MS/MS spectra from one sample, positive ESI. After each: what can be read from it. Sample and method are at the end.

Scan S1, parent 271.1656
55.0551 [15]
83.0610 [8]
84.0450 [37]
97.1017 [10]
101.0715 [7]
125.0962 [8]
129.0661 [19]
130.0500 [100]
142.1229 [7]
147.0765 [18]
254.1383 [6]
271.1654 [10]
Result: Likely formula C13H22N2O4 ([M+H]+, ion C13H23N2O4+). Class: Carboxylic acids and derivatives. Estimated probability 0.92. RT = 345 s.
Annotated peaks: 55.0551 C4H7+; 83.0610 C4H7N2+; 84.0450 C4H6NO+; 97.1017 C7H13+; 101.0715 C4H9N2O+; 125.0962 C8H13O+; 129.0661 C5H9N2O2+; 130.0500 C5H8NO3+; 142.1229 C8H16NO+; 147.0765 C5H11N2O3+; 271.1654 precursor

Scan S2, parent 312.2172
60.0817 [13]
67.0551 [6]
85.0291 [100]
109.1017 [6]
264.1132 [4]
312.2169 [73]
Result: Level 3: CAR 10:2 | C17H29NO4 | [M+H]+. The chain is known only by its carbons and double bonds. RT = 346 s.
Annotated peaks: 60.0817 C3H10N+; 67.0551 C5H7+; 85.0291 C4H5O2+; 109.1017 C8H13+; 312.2169 precursor

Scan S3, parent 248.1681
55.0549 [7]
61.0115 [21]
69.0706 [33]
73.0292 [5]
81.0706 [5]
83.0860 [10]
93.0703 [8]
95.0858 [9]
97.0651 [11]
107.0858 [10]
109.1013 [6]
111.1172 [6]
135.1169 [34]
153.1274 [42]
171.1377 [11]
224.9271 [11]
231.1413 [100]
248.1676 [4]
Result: Composition C12H26NO2S+; not identified further. Estimated probability 0.98. RT = 349 s.
Annotated peaks: 55.0549 C4H7+; 61.0115 C2H5S+; 69.0706 C5H9+; 73.0292 C3H5O2+; 81.0706 C6H9+; 83.0860 C6H11+; 93.0703 C7H9+; 95.0858 C7H11+; 97.0651 C6H9O+; 107.0858 C8H11+; 109.1013 C8H13+; 111.1172 C8H15+; 135.1169 C10H15+; 153.1274 C10H17O+; 171.1377 C10H19O2+; 231.1413 C12H23O2S+; 248.1676 precursor

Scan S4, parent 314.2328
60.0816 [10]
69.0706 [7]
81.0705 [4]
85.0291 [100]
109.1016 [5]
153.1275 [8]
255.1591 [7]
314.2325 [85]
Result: Fragments are those of a acylcarnitine. Mass fits CAR 10:1, C17H31NO4, as [M+H]+. RT = 350 s.
Annotated peaks: 60.0816 C3H10N+; 69.0706 C5H9+; 81.0705 C6H9+; 85.0291 C4H5O2+; 109.1016 C8H13+; 153.1275 C10H17O+; 314.2325 precursor

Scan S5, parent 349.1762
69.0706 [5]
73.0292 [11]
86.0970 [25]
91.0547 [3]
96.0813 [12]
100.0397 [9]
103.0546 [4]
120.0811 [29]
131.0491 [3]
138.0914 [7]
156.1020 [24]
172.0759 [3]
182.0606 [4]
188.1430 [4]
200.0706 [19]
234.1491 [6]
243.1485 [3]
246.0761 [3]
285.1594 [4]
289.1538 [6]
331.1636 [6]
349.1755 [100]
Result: Composition C18H25N2O5+; not identified further. Estimated probability 0.99. RT = 351 s.
Annotated peaks: 69.0706 C5H9+; 73.0292 C3H5O2+; 86.0970 C5H12N+; 91.0547 C7H7+; 96.0813 C6H10N+; 100.0397 C4H6NO2+; 103.0546 C8H7+; 120.0811 C8H10N+; 131.0491 C9H7O+; 138.0914 C8H12NO+; 156.1020 C8H14NO2+; 172.0759 C11H10NO+; 182.0606 C12H8NO+; 200.0706 C12H10NO2+; 234.1491 C14H20NO2+; 349.1755 precursor

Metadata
Species: Homo sapiens
Study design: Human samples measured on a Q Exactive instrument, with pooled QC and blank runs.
Method: Q Exactive
Title: data grenoble-08-06-2020-blabla
